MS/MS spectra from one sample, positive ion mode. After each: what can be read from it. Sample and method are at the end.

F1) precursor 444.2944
125.0962 ; intensité 100
201.1486 ; intensité 89 "C11H21O3+"
107.0856 ; intensité 63 "C8H11+"
227.1278 ; intensité 58 "C12H19O4+"
409.2587 ; intensité 53 "C23H37O6+ loss of H2O + NH3"
163.1118 ; intensité 42 "C11H15O+"
95.0856 ; intensité 34 "C7H11+"
135.1168 ; intensité 33 "C10H15+"
81.0701 ; intensité 28 "C6H9+"
127.1118 ; intensité 28 "C8H15O+"
Assignment: C23H42NO7+; most likely C23H38O7 as [M+NH4]+. No structure assigned. Retention time: 4.1 min.

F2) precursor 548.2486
163.0754 ; intensité 100 "C10H11O2+"
149.0598 ; intensité 55 "C9H9O2+"
105.0335 ; intensité 41 "C7H5O+"
164.0788 ; intensité 10
193.0860 ; intensité 8 "C11H13O3+"
351.1440 ; intensité 5 "C18H23O7+ loss of C10H15NO3"
150.0632 ; intensité 5
89.0597 ; intensité 3
Assignment: C28H38NO10+; most likely C28H34O10 as [M+NH4]+. No structure assigned. Likely class: Benzene and substituted derivatives. Retention time: 4.2 min.

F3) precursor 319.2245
319.2245 ; intensité 100 "precursor"
89.0598 ; intensité 21
57.0704 ; intensité 18 "C4H9+"
71.0859 ; intensité 17 "C5H11+"
85.1013 ; intensité 10 "C6H13+"
151.0967 ; intensité 10
133.0859 ; intensité 4
113.0597 ; intensité 4 "C6H9O2+"
107.0701 ; intensité 1 "C4H11O3+"
99.1167 ; intensité 1 "C7H15+"
Assignment: The ion is C18H32NaO3+. Another ion of the same compound would help confirm this. Retention time: 4.4 min.

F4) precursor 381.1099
381.1104 ; intensité 100 "precursor"
95.0854 ; intensité 54 "C7H11+"
71.0494 ; intensité 47 "C4H7O+"
81.0701 ; intensité 46 "C6H9+"
109.1013 ; intensité 46 "C8H13+"
57.0704 ; intensité 42 "C4H9+"
127.1116 ; intensité 40 "C8H15O+"
71.0859 ; intensité 39 "C5H11+"
107.0855 ; intensité 38 "C8H11+"
93.0699 ; intensité 36 "C7H9+"
Assignment: Ion C20H22KO5+; neutral C20H22O5, RDBE 10; structure open. Retention time: 4.2 min.

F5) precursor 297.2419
183.1381 ; intensité 100 "C11H19O2+ loss of C7H14O"
169.1225 ; intensité 42 "C10H17O2+ loss of C8H16O"
81.0701 ; intensité 36 "C6H9+"
95.0856 ; intensité 35 "C7H11+"
109.1013 ; intensité 24 "C8H13+ loss of C10H20O3"
67.0546 ; intensité 21 "C5H7+"
57.0704 ; intensité 20 "C4H9+"
279.2316 ; intensité 20 "C18H31O2+ loss of H2O"
251.2370 ; intensité 17 "C17H31O+ loss of CH2O2"
169.1588 ; intensité 14 "C11H21O+ loss of C7H12O2"
Assignment: The ion is C18H33O3+. Retention time: 4.4 min.

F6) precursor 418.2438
187.0238 ; intensité 100 "C7H7O6+"
169.0133 ; intensité 63 "C7H5O5+"
141.0183 ; intensité 60 "C6H5O4+"
215.0188 ; intensité 54 "C8H7O7+"
159.0289 ; intensité 53 "C6H7O5+"
271.0810 ; intensité 34
123.0077 ; intensité 14
243.0863 ; intensité 12 "C11H15O6+ loss of C9H21NO2"
57.0704 ; intensité 9 "C4H9+"
299.1483 ; intensité 9 "C15H23O6+ loss of C5H13NO2"
Assignment: C20H36NO8+; most likely C20H32O8 as [M+NH4]+. No structure assigned. Likely class: Carboxylic acids and derivatives. Retention time: 4.3 min.

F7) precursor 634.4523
89.0598 ; intensité 100 "C4H9O2+"
133.0861 ; intensité 57 "C6H13O3+"
71.0859 ; intensité 33 "C5H11+"
291.2316 ; intensité 22 "C19H31O2+"
85.1013 ; intensité 21 "C6H13+"
87.0442 ; intensité 20 "C4H7O2+"
121.0649 ; intensité 20 "C8H9O+"
247.2057 ; intensité 18 "C17H27O+"
177.1123 ; intensité 14 "C8H17O4+"
57.0704 ; intensité 14 "C4H9+"
Assignment: Level 2: Nonoxynol-9 | C33H60O10 | [M+NH4]+ | CCCCCCCCCc1ccc(OCCOCCOCCOCCOCCOCCOCCOCCOCCO)cc1. Class: Phenol ethers. Retention time: 4.4 min.

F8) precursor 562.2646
163.0755 ; intensité 100 "C10H11O2+"
149.0599 ; intensité 79 "C9H9O2+"
105.0336 ; intensité 42 "C7H5O+"
193.0860 ; intensité 15 "C11H13O3+"
164.0788 ; intensité 9
150.0632 ; intensité 7
365.1598 ; intensité 6 "C19H25O7+ loss of C10H15NO3"
127.0754 ; intensité 5 "C7H11O2+"
89.0598 ; intensité 4 "C4H9O2+"
Assignment: C29H40NO10+; most likely C29H36O10 as [M+NH4]+. No structure assigned. Likely class: Benzene and substituted derivatives. Retention time: 4.4 min.

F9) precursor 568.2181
149.0599 ; intensité 100 "C9H9O2+"
193.0861 ; intensité 21 "C11H13O3+"
105.0336 ; intensité 15 "C7H5O+"
150.0632 ; intensité 8
Assignment: C30H34NO10+; most likely C30H30O10 as [M+NH4]+. No structure assigned. Retention time: 4.1 min.
Candidates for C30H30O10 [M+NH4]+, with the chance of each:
O=C(OCCOCCOC(=O)c1ccccc1C(=O)OCCOCCOC(=O)c1ccccc1)c1ccccc1 (in silico) (0.19)
other (0.81)

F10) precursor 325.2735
95.0855 ; intensité 100 "C7H11+"
81.0700 ; intensité 82 "C6H9+"
67.0546 ; intensité 52 "C5H7+"
109.1014 ; intensité 47 "C8H13+"
71.0859 ; intensité 45 "C5H11+"
135.1169 ; intensité 45 "C10H15+ loss of C10H22O3"
93.0700 ; intensité 42 "C7H9+"
107.0856 ; intensité 41 "C8H11+"
121.1012 ; intensité 40 "C9H13+"
69.0701 ; intensité 37 "C5H9+"
Assignment: The ion is C20H37O3+. Retention time: 4.2 min.

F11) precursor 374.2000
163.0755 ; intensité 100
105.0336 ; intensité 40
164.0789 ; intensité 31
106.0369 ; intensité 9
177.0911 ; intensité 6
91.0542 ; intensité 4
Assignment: Unknown. Retention time: 4.2 min.

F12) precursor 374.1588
163.0755 ; intensité 100 "C10H11O2+"
105.0336 ; intensité 67 "C7H5O+"
164.0788 ; intensité 10
177.0548 ; intensité 8 "C10H9O3+ loss of C10H15NO3"
106.0369 ; intensité 4
177.0908 ; intensité 3
Assignment: C20H24NO6+; most likely C20H20O6 as [M+NH4]+. No structure assigned. Likely class: Benzene and substituted derivatives. Retention time: 4.2 min.

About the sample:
Organism or sample type: Homo sapiens
Acquired on: Q Exactive
Sample metadata: extract: ethanol-water (9:1); time: day 9; method: C18 reverse phase, positive ESI, Q Exactive; material: oral cavity swab
